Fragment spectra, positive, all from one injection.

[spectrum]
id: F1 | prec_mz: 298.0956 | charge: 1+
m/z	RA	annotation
61.0113	6	C2H5S+
136.0616	100	C5H6N5+ protonated adenine
ID: [M+H]+ of 5'-methylthioadenosine (C11H15N5O3S); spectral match. n1cn(C2OC(CSC)C(O)C2O)c2ncnc(N)c12 No standard was run, so an isomer is possible. tR 147 s. Energy setting: 35.

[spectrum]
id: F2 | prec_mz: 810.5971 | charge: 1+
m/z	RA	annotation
86.0967	15	C5H12N+
124.9996	6	C2H6O4P+
184.0730	100	C5H15NO4P+
ID: PC 38:4, C46H84NO8P, [M+H]+; phosphatidylcholine by its class-specific fragments. tR 150 s. Energy setting: 35.

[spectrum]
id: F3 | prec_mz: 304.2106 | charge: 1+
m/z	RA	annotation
60.0816	8	C3H10N+
85.0288	100	C4H5O2+
97.1020	5	C7H13+
103.0396	6	C4H7O3+
125.0967	7	C8H13O+
145.0499	8	C6H9O4+
304.2108	14	C15H30NO5+ (precursor)
ID: acylcarnitine; CAR 8:0;O; C15H29NO5; [M+H]+. The places of the oxygens and of any double bond are not determined. tR 157 s. Energy setting: 35.

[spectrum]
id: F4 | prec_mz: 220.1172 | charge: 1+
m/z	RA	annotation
72.0449	9	C3H6NO+
85.0652	10	C5H9O+
90.0553	100	C3H8NO2+
95.0494	6	C6H7O+
98.0238	9	C4H4NO2+
103.0756	10	C5H11O2+ (piece *C(O)C(C)(C)CO)
116.0342	19	C4H6NO3+ (piece *C(=O)NCCC(=O)O)
124.0757	16	C7H10NO+
142.0861	9	C7H12NO2+
184.0965	18	C9H14NO3+
202.1070	22	C9H16NO4+
220.1155	8	C9H18NO5+ (precursor)
ID: pantothenic acid, C9H17NO5, [M+H]+, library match (level 2). SMILES CC(C)(CO)C(O)C(=O)NCCC(=O)O. tR 160 s. Energy setting: 35.

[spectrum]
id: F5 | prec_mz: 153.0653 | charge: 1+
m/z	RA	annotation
83.9180	1
87.8980	1
92.0499	1	C6H6N+
93.0701	1
107.0852	1
108.0444	1	C6H6NO+
110.0601	2	C6H8NO+
122.0239	1	C6H4NO2+
126.0549	2	C6H8NO2+
136.0391	4	C7H6NO2+
142.0788	1
153.0657	100	C7H9N2O2+ (precursor)
ID: N1-Methyl-2-pyridone-5-carboxamide, Cn1cc(C(N)=O)ccc1=O; C7H8N2O2, [M+H]+. No standard was run. tR 164 s. Energy setting: 35.
Ranked candidates for C7H8N2O2 [M+H]+: N1-Methyl-2-pyridone-5-carboxamide, Cn1cc(C(N)=O)ccc1=O, p=0.92; something else, p=0.08

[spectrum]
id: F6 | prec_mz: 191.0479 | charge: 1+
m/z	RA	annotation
76.0222	8	C2H6NS+
76.0398	9	C2H6NO2+
88.0219	100	C3H6NS+
ID: C6H11N2O3S+; most likely C6H10N2O3S as [M+H]+. No structure assigned. tR 168 s. Energy setting: 35.
Ranked candidates for C6H10N2O3S [M+H]+: 2-[[(4R)-1,3-thiazolidine-4-carbonyl]amino]acetic acid, O=C(O)CNC(=O)C1CSCN1 (in silico), p=0.19; something else, p=0.81

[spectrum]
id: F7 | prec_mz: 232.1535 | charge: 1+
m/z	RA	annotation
60.0814	6	C3H10N+
85.0288	100	C4H5O2+
173.0807	10	C8H13O4+
232.1539	10	C11H22NO4+ (precursor)
ID: CAR 4:0, C11H22NO4, [M]+ (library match). tR 174 s. Energy setting: 35.

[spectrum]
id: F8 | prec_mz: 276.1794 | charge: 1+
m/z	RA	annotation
60.0815	6	C3H10N+
69.0705	6	C5H9+
85.0288	100	C4H5O2+
103.0393	7	C4H7O3+
115.0753	6	C6H11O2+
145.0492	9	C6H9O4+
234.1853	18
276.1795	15	C13H26NO5+ (precursor)
ID: Fragments are those of a acylcarnitine. Mass fits CAR 6:0;O, C13H25NO5, as [M+H]+. The places of the oxygens and of any double bond are not determined. tR 178 s. Energy setting: 35.

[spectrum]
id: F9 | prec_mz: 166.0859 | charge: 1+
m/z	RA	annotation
120.0808	100	C8H10N+ phenylalanine immonium
ID: Phenylalanine, NC(Cc1ccccc1)C(=O)O; C9H11NO2, [M+H]+. No standard was run. Class: Carboxylic acids and derivatives. tR 187 s. Energy setting: 35.
Ranked candidates for C9H11NO2 [M+H]+: Phenylalanine, NC(Cc1ccccc1)C(=O)O, p=0.94; something else, p=0.06

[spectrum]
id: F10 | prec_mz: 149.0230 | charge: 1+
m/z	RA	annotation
57.0272	2
65.0393	3	C5H5+
79.0545	2
93.0336	2	C6H5O+
93.0700	2
103.0544	6
107.0490	3
121.0284	26	C7H5O2+
121.0396	5
149.0232	100	C8H5O3+ (precursor)
ID: The ion is C8H5O3+. tR 194 s. Energy setting: 35.

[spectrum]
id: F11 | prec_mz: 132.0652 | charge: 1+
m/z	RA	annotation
72.0451	78	C3H6NO+
83.0077	24
90.0555	69	C3H8NO2+
91.0548	38
93.9570	22
112.0157	24
114.0554	100	C5H8NO2+
ID: C5H10NO3+; most likely C5H9NO3 as [M+H]+. No structure assigned. tR 197 s. Energy setting: 35.
Ranked candidates for C5H9NO3 [M+H]+: N-Acetyl-beta-alanine, CC(=O)NCCC(=O)O, p=0.43; N-acetylalanine, CC(=O)NC(C)C(=O)O, p=0.14; something else, p=0.43

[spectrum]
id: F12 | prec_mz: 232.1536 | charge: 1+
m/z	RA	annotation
60.0814	6	C3H10N+
85.0288	100	C4H5O2+
173.0806	9	C8H13O4+
232.1540	10	C11H22NO4+ (precursor)
ID: C11H22NO4, seen as [M]+: CAR 4:0. Branching and the place of the chain on the backbone are not determined. tR 197 s. Energy setting: 35.

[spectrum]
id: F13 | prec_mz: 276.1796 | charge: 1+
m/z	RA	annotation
60.0815	8	C3H10N+
69.0705	6	C5H9+
85.0289	100	C4H5O2+
97.0652	4	C6H9O+
103.0392	8	C4H7O3+
115.0754	7	C6H11O2+
145.0493	8	C6H9O4+
234.1853	8
276.1801	15	C13H26NO5+ (precursor)
ID: Level 3: CAR 6:0;O | C13H25NO5 | [M+H]+. Only the carbons, unsaturation and extra oxygens of the chain are known. tR 200 s. Energy setting: 35.

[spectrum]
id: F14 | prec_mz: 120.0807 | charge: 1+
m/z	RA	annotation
91.0547	2	C7H7+
93.0703	6	C7H9+
103.0545	23	C8H7+
120.0808	100	C8H10N+ (precursor)
ID: The ion is C8H10N+. May be an in-source fragment. tR 207 s. Energy setting: 35.

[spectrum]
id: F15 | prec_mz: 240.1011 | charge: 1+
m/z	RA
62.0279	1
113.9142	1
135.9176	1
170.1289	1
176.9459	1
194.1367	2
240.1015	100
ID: No confident match or formula. tR 207 s. Energy setting: 35.

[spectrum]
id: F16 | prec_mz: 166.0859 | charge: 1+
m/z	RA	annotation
120.0808	100	C8H10N+ phenylalanine immonium
ID: Phenylalanine, NC(Cc1ccccc1)C(=O)O; C9H11NO2, [M+H]+. No standard was run. tR 210 s. Energy setting: 35.
Ranked candidates for C9H11NO2 [M+H]+: Phenylalanine, NC(Cc1ccccc1)C(=O)O, p=0.94; something else, p=0.06

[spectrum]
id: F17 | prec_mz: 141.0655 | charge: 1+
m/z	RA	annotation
95.0607	100	C5H7N2+
141.0657	25	C6H9N2O2+ (precursor)
ID: C6H9N2O2+; most likely C6H8N2O2 as [M+H]+. No structure assigned. tR 210 s. Energy setting: 35.
Ranked candidates for C6H8N2O2 [M+H]+: Methylimidazoleacetic acid, Cn1cnc(CC(=O)O)c1, p=0.26; something else, p=0.74

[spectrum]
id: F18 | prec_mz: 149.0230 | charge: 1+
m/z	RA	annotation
59.0196	2
65.0391	4	C5H5+
79.0548	4
93.0700	3
103.0547	9
107.0492	5
115.8850	2
121.0286	25	C7H5O2+
121.0376	4
121.0393	3
133.9408	2
149.0232	100	C8H5O3+ (precursor)
ID: The ion is C8H5O3+. tR 220 s. Energy setting: 35.

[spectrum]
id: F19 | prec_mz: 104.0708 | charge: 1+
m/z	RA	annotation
58.0659	94	C3H8N+
60.0815	100	C3H10N+
62.9297	66
65.9791	22
86.0605	33	C4H8NO+
104.0711	62	C4H10NO2+ (precursor)
ID: The ion is C4H10NO2+. tR 223 s. Energy setting: 35.
Ranked candidates for C4H9NO2 [M+H]+: N-Ethylglycine, CCNCC(=O)O, p=0.26; 2-(dimethylamino)-2-hydroxyacetaldehyde, CN(C)C(O)C=O, p=0.05; 1-amino-1-hydroxybutan-2-one, CCC(=O)C(N)O, p=0.04; something else, p=0.65

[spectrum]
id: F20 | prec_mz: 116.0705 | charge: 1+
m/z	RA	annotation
70.0658	68	C4H8N+
71.0498	25	C4H7O+
84.0449	100	C4H6NO+
84.9856	25
116.0709	98	C5H10NO2+ (precursor)
ID: The ion is C5H10NO2+. tR 227 s. Energy setting: 35.
Ranked candidates: NC(CCCO)C(=O)O as [M+H-H2O]+, p=0.26; Tulipalin A, C=C1CCOC1=O as [M+NH4]+, p=0.04; methyl 3-iminobutanoate, COC(=O)CC(C)=N as [M+H]+, p=0.03; something else, p=0.67

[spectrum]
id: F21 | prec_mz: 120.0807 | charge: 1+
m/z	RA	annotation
91.0546	2	C7H7+
93.0702	7	C7H9+
103.0545	25	C8H7+
120.0808	100	C8H10N+ (precursor)
ID: The ion is C8H10N+. May be an in-source fragment. tR 230 s. Energy setting: 35.

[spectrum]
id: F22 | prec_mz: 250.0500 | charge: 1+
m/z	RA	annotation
85.0289	32	C4H5O2+
91.8845	14
160.9666	100	C3H6KO3S+
219.0021	17
250.0511	58	C7H17KNO4S+ (precursor)
ID: The ion is C7H17KNO4S+. This ion alone may not settle the call. tR 236 s. Energy setting: 35.

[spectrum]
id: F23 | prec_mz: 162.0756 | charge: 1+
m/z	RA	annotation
84.0448	100	C4H6NO+
116.0707	63	C5H10NO2+
130.0498	28	C5H8NO3+
145.0494	10	C6H9O4+
162.0759	6	C6H12NO4+ (precursor)
ID: [M+H]+ of Glutamic acid gamma methyl ester (C6H11NO4); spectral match. COC(=O)CCC(N)C(=O)O No standard was run, so an isomer is possible. tR 240 s. Energy setting: 35.

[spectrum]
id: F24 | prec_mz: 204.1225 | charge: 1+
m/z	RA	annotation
60.0816	11	C3H10N+
82.9046	4
85.0289	100	C4H5O2+
130.8801	4
145.0497	15	C6H9O4+
204.1238	15	C9H18NO4+ (precursor)
ID: The ion is C9H18NO4+. tR 243 s. Energy setting: 35.

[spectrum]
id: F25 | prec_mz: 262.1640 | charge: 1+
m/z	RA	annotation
60.0814	7	C3H10N+
85.0288	100	C4H5O2+
145.0493	18	C6H9O4+
262.1644	25	C12H24NO5+ (precursor)
ID: CAR 5:0;O, C12H23NO5, [M+H]+; acylcarnitine by its class-specific fragments. tR 246 s. Energy setting: 35.

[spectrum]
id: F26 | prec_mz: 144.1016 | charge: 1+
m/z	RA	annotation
58.0657	1	C3H8N+
84.0810	2	C5H10N+
98.0602	1	C5H8NO+
121.9663	1
144.1017	100	C7H14NO2+ (precursor)
ID: The ion is C7H14NO2+. tR 246 s. Energy setting: 35.

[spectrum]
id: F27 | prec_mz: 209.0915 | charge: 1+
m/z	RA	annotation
74.0242	26	C2H4NO2+
94.0655	100	C6H8N+ (piece *c1ccccc1N)
99.0082	8	C4H3O3+
104.0499	4	C7H6N+
118.0652	18	C8H8N+
120.0444	29	C7H6NO+ (piece *C(=O)c1ccccc1N)
132.0447	6	C8H6NO+
136.0756	51	C8H10NO+ (piece *CC(=O)c1ccccc1N)
146.0599	67	C9H8NO+
150.0549	29	C8H8NO2+
163.0869	8	C9H11N2O+
174.0548	37	C10H8NO2+
192.0652	23	C10H10NO3+
ID: Kynurenine, C10H12N2O3, [M+H]+, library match (level 2). SMILES NC(CC(=O)c1ccccc1N)C(=O)O. tR 256 s. Energy setting: 35.

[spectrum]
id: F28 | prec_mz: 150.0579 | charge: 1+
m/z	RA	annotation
56.0502	32	C3H6N+
61.0113	27	C2H5S+
74.0243	4	C2H4NO2+
74.0608	5	C3H8NO+
87.0266	8	C4H7S+
102.0552	28	C4H8NO2+
104.0531	100	C4H10NS+
133.0317	66	C5H9O2S+
150.0579	13	C5H12NO2S+ (precursor)
ID: Putatively Methionine (C5H11NO2S, [M+H]+): C(CSC)C(N)C(=O)O. tR 263 s. Energy setting: 35.

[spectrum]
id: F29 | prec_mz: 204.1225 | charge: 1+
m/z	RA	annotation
60.0814	9	C3H10N+
85.0288	100	C4H5O2+
144.1015	4	C7H14NO2+
145.0493	11	C6H9O4+
204.1228	18	C9H18NO4+ (precursor)
ID: The ion is C9H18NO4+. tR 266 s. Energy setting: 35.

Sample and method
Source: Mus musculus
Instrument: Thermo Q Exactive Orbitrap
Preparation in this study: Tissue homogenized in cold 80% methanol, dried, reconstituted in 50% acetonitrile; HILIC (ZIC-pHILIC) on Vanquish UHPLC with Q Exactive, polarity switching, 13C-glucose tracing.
Sample: method: HILIC, polarity switching, 13C-glucose tracing; genotype: Akita (diabetic dam); material: placenta; chromatography: HILIC; SeQuant ZIC-HILIC (150 x 2.1mm,5um)
Title: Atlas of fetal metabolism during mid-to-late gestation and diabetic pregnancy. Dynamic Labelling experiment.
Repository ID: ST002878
